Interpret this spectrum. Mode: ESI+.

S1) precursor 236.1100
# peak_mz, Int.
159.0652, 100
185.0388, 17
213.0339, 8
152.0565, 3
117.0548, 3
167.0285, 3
No annotation. Retention time: 324 s.

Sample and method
Organism: Fusarium culmorum
Instrument: Q-Exactive
Preparation in this study: Extracts from PDA agar plates; untargeted LC-MS/MS on a Q-Exactive.
Treatment: monoculture
Medium: PDA agar
Data set: Fusarium - Serratia Interaction
